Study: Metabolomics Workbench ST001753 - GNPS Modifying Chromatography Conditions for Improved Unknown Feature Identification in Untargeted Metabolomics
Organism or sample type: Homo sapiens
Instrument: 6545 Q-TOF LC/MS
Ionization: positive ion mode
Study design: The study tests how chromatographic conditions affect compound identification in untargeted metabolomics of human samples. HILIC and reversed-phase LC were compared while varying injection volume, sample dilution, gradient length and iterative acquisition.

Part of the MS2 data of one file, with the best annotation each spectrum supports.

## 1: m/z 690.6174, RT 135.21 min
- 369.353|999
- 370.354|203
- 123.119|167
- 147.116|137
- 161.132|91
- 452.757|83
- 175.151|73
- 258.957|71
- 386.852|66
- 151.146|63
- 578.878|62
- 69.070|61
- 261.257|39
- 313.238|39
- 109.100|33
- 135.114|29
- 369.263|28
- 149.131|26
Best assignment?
[M+NH4]+ of CE 20:4, C47H76O2 (rule-based lipid annotation).
Peak formulas, by exact mass: 161.132: C12H17+; 147.116: C11H15+; 69.070: C5H9+

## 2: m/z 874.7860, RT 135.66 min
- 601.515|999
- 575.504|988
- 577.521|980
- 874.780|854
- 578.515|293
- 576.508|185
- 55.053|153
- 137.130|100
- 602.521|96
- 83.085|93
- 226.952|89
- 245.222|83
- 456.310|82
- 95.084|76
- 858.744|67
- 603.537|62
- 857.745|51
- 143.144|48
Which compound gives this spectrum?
Composition C55H104NO6+; not identified further. Class: Glycerolipids. Estimated probability 1.00.
Peak formulas, by exact mass: 874.780: C55H104NO6+ (precursor); 603.537: C39H71O4+; 601.515: C39H69O4+; 578.515: C36H68NO4+; 577.521: C37H69O4+; 575.504: C37H67O4+; 143.144: C9H19O+; 83.085: C6H11+; 55.053: C4H7+

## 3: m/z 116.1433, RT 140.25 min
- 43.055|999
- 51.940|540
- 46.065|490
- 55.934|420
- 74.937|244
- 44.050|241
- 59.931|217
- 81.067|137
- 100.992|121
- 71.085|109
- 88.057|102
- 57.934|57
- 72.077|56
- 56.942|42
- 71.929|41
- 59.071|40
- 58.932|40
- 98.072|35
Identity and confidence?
Ion C7H18N+, likely [M+H]+ of C7H17N; structure open. Class: Organonitrogen compounds. Estimated probability 0.91.
Peak formulas, by exact mass: 71.085: C5H11+ loss of C2H7N; 46.065: C2H8N+ loss of C5H10; 44.050: C2H6N+ loss of C5H12; 43.055: C3H7+ loss of C4H11N
Chance of each structure for C7H17N [M+H]+: 0.10 N,N-dimethylpentan-1-amine, CCCCCN(C)C; 0.90 none of these

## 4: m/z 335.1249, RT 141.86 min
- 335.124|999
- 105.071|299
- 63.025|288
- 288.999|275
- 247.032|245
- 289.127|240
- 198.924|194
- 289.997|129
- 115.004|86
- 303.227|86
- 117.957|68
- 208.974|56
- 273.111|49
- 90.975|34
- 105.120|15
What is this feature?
Not annotated.

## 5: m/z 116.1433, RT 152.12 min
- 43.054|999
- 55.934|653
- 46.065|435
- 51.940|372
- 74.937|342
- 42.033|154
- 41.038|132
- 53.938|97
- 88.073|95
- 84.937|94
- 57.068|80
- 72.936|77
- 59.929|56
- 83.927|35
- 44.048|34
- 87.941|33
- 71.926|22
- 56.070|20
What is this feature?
Ion C7H18N+, likely [M+H]+ of C7H17N; structure open. Class: Organonitrogen compounds. Estimated probability 0.91.
Peak formulas, by exact mass: 46.065: C2H8N+ loss of C5H10; 43.054: C3H7+ loss of C4H11N; 41.038: C3H5+ loss of C4H13N
Chance of each structure for C7H17N [M+H]+: 0.10 N,N-dimethylpentan-1-amine, CCCCCN(C)C; 0.90 none of these

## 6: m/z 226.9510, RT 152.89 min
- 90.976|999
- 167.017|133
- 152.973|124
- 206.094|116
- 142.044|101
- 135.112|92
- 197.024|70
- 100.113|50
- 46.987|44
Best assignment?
Unassigned.

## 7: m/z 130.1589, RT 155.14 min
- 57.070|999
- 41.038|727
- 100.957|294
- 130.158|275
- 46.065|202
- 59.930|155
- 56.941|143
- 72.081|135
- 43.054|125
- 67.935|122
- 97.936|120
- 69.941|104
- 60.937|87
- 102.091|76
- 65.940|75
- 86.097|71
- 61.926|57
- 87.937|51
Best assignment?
Composition C8H20N+; not identified further. Class: Organonitrogen compounds. Estimated probability 1.00.
Peak formulas, by exact mass: 130.158: C8H20N+ (precursor); 86.097: C5H12N+ loss of C3H8; 72.081: C4H10N+ loss of C4H10; 57.070: C4H9+ loss of C4H11N; 46.065: C2H8N+ loss of C6H12; 43.054: C3H7+ loss of C5H13N; 41.038: C3H5+ loss of C5H15N

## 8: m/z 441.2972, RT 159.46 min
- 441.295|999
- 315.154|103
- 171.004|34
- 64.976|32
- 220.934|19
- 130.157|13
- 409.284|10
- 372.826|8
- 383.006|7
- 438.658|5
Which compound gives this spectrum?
Ion C26H42NaO4+, likely [M+Na]+ of C26H42O4; structure open. Class: Benzene and substituted derivatives. Estimated probability 0.95.
Peak formulas, by exact mass: 441.295: C26H42NaO4+ (precursor); 315.154: C17H24NaO4+ loss of C9H18
Chance of each structure for C26H42O4 [M+Na]+: 0.50 Diisononyl phthalate, CC(C)CCCCCCOC(=O)c1ccccc1C(=O)OCCCCCCC(C)C; 0.07 Bis(3,5,5-trimethylhexyl) phthalate, CC(CCOC(=O)c1ccccc1C(=O)OCCC(C)CC(C)(C)C)CC(C)(C)C; 0.43 none of these

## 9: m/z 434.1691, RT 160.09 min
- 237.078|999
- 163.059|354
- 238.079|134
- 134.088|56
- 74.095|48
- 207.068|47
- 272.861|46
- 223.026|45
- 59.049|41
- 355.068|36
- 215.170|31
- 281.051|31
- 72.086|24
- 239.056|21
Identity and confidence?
Not annotated.

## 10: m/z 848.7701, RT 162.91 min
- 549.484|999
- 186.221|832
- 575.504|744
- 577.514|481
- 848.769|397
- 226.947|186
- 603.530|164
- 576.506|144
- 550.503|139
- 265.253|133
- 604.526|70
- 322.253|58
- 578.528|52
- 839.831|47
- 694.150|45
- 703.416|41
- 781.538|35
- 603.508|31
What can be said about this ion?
Composition C53H102NO6+; not identified further. Class: Glycerolipids. Estimated probability 0.99.
Peak formulas, by exact mass: 848.769: C53H102NO6+ (precursor); 604.526: C38H70NO4+; 603.530: C39H71O4+; 577.514: C37H69O4+; 575.504: C37H67O4+; 549.484: C35H65O4+; 322.253: C23H32N+; 265.253: C18H33O+; 186.221: C12H28N+

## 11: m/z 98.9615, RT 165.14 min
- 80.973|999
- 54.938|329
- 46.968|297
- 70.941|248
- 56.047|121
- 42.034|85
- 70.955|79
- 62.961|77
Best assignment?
Unassigned.

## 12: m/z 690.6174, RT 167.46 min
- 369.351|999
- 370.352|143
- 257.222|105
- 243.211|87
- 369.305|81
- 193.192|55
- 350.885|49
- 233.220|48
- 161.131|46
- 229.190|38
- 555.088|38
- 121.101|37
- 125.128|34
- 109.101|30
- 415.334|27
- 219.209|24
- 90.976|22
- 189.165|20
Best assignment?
cholesteryl ester; CE 20:4; C47H76O2; [M+NH4]+.
Peak formulas, by exact mass: 369.351: C27H45+; 243.211: C18H27+; 161.131: C12H17+
